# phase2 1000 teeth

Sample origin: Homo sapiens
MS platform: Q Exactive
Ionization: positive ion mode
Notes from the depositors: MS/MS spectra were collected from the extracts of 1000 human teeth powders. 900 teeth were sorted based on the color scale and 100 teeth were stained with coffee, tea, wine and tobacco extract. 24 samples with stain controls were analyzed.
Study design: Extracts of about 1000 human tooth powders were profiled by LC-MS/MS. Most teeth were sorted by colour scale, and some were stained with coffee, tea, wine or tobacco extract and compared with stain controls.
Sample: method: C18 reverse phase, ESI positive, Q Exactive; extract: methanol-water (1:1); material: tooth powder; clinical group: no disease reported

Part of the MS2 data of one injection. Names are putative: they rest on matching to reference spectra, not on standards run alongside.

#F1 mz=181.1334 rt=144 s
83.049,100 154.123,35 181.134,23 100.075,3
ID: Fragments: 154.123 C9H16NO+, 83.049 C5H7O+. Composition C10H17N2O+; not identified further. Estimated probability 1.00.
Structure candidates for C10H16N2O [M+H]+, most likely first: 0.13 CC(C)C(C#N)NC(=O)C1(C)CC1; 0.03 N-[(1S)-1-cyano-2-methylpropyl]-2-methylbut-2-enamide, CC=C(C)C(=O)NC(C#N)C(C)C; 0.84 none of these

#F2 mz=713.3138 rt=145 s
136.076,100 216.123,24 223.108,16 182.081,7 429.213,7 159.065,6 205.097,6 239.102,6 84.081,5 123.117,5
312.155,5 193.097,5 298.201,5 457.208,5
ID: Fragment formulas: 223.108 C11H15N2O3+, 216.123 C10H18NO4+, 205.097 C11H13N2O2+, 182.081 C9H12NO3+, 159.065 C7H11O4+, 136.076 C8H10NO+. Likely formula C34H44N6O11 ([M+H]+, ion C34H45N6O11+). Estimated probability 0.90.
Structure candidates for C34H44N6O11 [M+H]+, most likely first: 0.14 CC(C)CC(NC(=O)C1CCC(=O)N1)C(=O)NC(CO)C(=O)NC(Cc1ccc(O)cc1)C(=O)NCC(=O)NC(Cc1ccc(O)cc1)C(=O)O (in silico); 0.04 CCC(C)C(NC(=O)C1CCC(=O)N1)C(=O)NC(CO)C(=O)NC(Cc1ccc(O)cc1)C(=O)NCC(=O)NC(Cc1ccc(O)cc1)C(=O)O (in silico); 0.82 none of these

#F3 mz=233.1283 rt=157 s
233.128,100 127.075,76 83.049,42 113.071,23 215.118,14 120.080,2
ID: Assigned ions: 127.075 C7H11O2+, 83.049 C5H7O+. Composition C13H17N2O2+; not identified further. Estimated probability 0.99.

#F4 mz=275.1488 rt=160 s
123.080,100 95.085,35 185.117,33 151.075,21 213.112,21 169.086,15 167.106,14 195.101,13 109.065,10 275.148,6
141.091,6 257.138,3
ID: Fragments: 185.117 C10H17O3+, 151.075 C9H11O2+, 123.080 C8H11O+, 95.085 C7H11+. Composition C13H23O6+; not identified further. Estimated probability 1.00.

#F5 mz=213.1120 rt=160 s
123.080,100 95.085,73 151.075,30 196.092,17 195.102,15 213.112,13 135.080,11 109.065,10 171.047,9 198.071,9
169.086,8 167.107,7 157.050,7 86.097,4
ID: Composition C11H17O4+; not identified further. Estimated probability 1.00.

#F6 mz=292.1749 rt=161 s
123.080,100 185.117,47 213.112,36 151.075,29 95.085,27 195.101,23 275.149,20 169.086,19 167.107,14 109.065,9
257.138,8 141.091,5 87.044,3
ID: Likely formula C13H22O6 ([M+NH4]+, ion C13H26NO6+). Estimated probability 0.98.

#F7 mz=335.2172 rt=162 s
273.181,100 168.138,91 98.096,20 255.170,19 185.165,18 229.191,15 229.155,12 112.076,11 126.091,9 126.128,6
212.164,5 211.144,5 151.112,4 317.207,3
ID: Likely formula C15H30N2O6 ([M+H]+, ion C15H31N2O6+). Class: Carboxylic acids and derivatives. Estimated probability 1.00.
Structure candidates for C15H30N2O6 [M+H]+, most likely first: 0.19 CC(CCNC(=O)OCCO)CC(C)(C)CNC(=O)OCCO; 0.11 CC(CNC(=O)OCCO)CC(C)(C)CCNC(=O)OCCO; 0.04 O=C(NCCCCCCCCCNC(=O)OCCO)OCCO (in silico); 0.66 none of these

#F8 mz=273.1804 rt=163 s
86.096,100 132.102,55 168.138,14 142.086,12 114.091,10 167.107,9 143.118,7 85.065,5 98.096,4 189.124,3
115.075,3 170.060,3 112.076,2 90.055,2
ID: Main product ions: 168.138 C10H18NO+, 142.086 C7H12NO2+, 132.102 C6H14NO2+, 86.096 C5H12N+. Composition C13H25N2O4+; not identified further. Estimated probability 1.00.

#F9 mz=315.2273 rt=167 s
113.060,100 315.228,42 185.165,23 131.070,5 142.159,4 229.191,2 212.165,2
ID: Likely formula C16H30N2O4 ([M+H]+, ion C16H31N2O4+). Estimated probability 0.95.

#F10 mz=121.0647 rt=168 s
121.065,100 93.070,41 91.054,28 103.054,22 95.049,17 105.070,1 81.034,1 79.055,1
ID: Composition C8H9O+; not identified further. Estimated probability 1.00.

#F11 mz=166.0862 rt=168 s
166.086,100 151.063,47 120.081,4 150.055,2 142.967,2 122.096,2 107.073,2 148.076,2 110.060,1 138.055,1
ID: Composition C9H12NO2+; not identified further. Class: Benzene and substituted derivatives. Estimated probability 1.00.

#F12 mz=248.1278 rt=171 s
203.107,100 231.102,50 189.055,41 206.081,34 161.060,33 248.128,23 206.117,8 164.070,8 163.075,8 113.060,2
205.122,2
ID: Fragment formulas: 231.102 C14H15O3+, 206.081 C11H12NO3+, 203.107 C13H15O2+, 189.055 C11H9O3+. Composition C14H18NO3+; not identified further. Estimated probability 1.00.

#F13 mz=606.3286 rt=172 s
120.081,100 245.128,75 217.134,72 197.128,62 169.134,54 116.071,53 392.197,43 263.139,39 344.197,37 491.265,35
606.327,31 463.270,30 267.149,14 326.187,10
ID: Assigned ions: 245.128 C14H17N2O2+, 217.134 C13H17N2O+, 197.128 C10H17N2O2+, 169.134 C9H17N2O+, 120.081 C8H10N+, 116.071 C5H10NO2+. Likely formula C33H43N5O6 ([M+H]+, ion C33H44N5O6+). Estimated probability 1.00.
Structure candidates for C33H43N5O6 [M+H]+, most likely first: 0.22 CC(C)C(N)C(=O)N1CCCC1C(=O)NC(Cc1ccccc1)C(=O)NC(Cc1ccccc1)C(=O)N1CCCC1C(=O)O (in silico); 0.78 none of these

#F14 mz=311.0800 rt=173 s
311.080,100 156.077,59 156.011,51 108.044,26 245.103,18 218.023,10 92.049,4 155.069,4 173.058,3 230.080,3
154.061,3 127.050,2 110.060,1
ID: [M+H]+, C12H14N4O4S, COc1cc(NS(=O)(=O)c2ccc(N)cc2)nc(OC)n1, Sulfadimethoxine [level 2]

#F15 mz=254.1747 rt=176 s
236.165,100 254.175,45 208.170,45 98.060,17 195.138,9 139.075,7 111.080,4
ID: Fragments: 236.165 C14H22NO2+, 208.170 C13H22NO+, 195.138 C12H19O2+, 139.075 C8H11O2+, 98.060 C5H8NO+. Likely formula C14H23NO3 ([M+H]+, ion C14H24NO3+). Estimated probability 0.94.
Structure candidates for C14H23NO3 [M+H]+, most likely first: 0.32 CC1(C(=O)O)CCC(C(=O)N2CCCC2)C1(C)C; 0.05 2-[1-(2-oxo-2-pyrrolidin-1-ylethyl)cyclohexyl]acetic acid, O=C(O)CC1(CC(=O)N2CCCC2)CCCCC1; 0.03 Myxofacycline B, CCCCCCCc1cc(CCCC(=O)O)no1; 0.60 none of these

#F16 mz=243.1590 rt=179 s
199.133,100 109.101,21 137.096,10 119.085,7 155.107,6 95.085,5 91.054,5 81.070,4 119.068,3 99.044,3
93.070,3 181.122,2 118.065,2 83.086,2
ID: Main product ions: 199.133 C11H19O3+, 155.107 C9H15O2+, 137.096 C9H13O+, 119.085 C9H11+, 109.101 C8H13+, 95.085 C7H11+. Composition C13H23O4+; not identified further. Estimated probability 0.98.
Structure candidates for C13H22O4 [M+H]+, most likely first: 0.26 ethenyl 8-(1,3-dioxolan-2-yl)octanoate, C=COC(=O)CCCCCCCC1OCCO1; 0.07 C=COCCOC(=O)CCCCCCCC=O (in silico); 0.04 O=C1CCCCCCC=COCCOCCO1 (in silico); 0.63 none of these

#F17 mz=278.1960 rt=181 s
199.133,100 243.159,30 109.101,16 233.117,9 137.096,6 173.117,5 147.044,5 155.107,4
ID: Likely formula C13H24O5 ([M+NH4]+, ion C13H28NO5+). Estimated probability 1.00.
Structure candidates for C13H24O5 [M+NH4]+, most likely first: 0.13 O=CCCCCCCCC(=O)OCCOCCO (in silico); 0.87 none of these

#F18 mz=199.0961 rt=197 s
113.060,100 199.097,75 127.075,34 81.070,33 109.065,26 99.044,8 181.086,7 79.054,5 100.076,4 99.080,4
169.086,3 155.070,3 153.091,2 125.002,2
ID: Composition C10H15O4+; not identified further. Estimated probability 1.00.

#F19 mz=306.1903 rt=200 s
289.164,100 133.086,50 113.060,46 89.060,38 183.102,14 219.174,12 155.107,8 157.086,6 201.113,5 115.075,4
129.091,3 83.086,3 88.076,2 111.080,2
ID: Best ion formula, uncertain: C14H28NO6+. Estimated probability 0.80.

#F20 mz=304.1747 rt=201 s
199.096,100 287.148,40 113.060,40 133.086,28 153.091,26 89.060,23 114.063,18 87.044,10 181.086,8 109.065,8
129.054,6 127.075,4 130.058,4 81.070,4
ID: Best ion formula, uncertain: C14H26NO6+. Estimated probability 0.62.

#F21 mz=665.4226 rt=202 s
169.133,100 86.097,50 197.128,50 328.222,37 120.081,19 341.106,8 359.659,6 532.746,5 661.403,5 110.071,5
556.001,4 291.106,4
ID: Peaks explained: 341.106 C25H13N2+, 328.222 C16H30N3O4+, 197.128 C10H17N2O2+, 169.133 C9H17N2O+, 120.081 C8H10N+, 86.097 C5H12N+. Likely formula C33H56N6O8 ([M+H]+, ion C33H57N6O8+). Estimated probability 0.95.

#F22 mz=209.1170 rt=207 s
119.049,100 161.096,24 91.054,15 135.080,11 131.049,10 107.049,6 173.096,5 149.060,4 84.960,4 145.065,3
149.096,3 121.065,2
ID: Composition C12H17O3+; not identified further. Estimated probability 1.00.

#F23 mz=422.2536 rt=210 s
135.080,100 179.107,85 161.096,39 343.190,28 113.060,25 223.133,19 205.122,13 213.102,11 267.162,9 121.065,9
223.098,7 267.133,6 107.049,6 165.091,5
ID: Fragments: 179.107 C11H15O2+, 135.080 C9H11O+. Likely formula C23H32O6 ([M+NH4]+, ion C23H36NO6+). Class: Benzene and substituted derivatives. Estimated probability 0.98.
Structure candidates for C23H32O6 [M+NH4]+, most likely first: 0.08 CC(C)(c1ccc(OCCO)cc1)c1ccc(OCCOCCOCCO)cc1 (in silico); 0.04 CC(C)(c1ccc(OCCOCCO)cc1)c1ccc(OCCOCCO)cc1; 0.03 CC(O)OCCOc1ccc(C(C)(C)c2ccc(OCCOC(C)O)cc2)cc1; 0.85 none of these

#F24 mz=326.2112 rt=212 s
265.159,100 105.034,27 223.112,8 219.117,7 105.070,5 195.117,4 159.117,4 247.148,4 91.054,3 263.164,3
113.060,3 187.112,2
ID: Composition C21H28NO2+; not identified further. Estimated probability 0.98.

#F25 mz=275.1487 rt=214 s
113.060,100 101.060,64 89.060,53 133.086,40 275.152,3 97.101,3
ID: Fragments: 113.060 C6H9O2+, 101.060 C5H9O2+, 89.060 C4H9O2+. Composition C13H23O6+; not identified further. Estimated probability 0.94.

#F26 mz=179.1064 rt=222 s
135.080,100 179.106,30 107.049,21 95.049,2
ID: Fragments: 135.080 C9H11O+, 107.049 C7H7O+. Composition C11H15O2+; not identified further. Estimated probability 0.99.

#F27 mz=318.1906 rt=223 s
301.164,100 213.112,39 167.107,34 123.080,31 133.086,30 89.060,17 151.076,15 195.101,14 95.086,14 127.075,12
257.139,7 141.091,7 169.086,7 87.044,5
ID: Fragments: 301.164 C15H25O6+, 213.112 C11H17O4+. Likely formula C15H24O6 ([M+NH4]+, ion C15H28NO6+). Estimated probability 0.79.

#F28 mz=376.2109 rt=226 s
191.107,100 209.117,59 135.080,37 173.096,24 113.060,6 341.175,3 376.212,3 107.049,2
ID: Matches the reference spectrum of Bisphenol A (2,3-dihydroxypropyl) glycidyl ether. Formula C21H26O5, ion [M+NH4]+, structure CC(C)(c1ccc(OCC(O)CO)cc1)c1ccc(OCC2CO2)cc1.

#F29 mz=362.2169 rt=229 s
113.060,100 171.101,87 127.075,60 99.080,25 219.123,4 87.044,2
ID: Composition C17H32NO7+; not identified further. Estimated probability 1.00.

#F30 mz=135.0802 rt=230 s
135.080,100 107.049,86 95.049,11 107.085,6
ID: Composition C9H11O+; not identified further. Estimated probability 1.00.
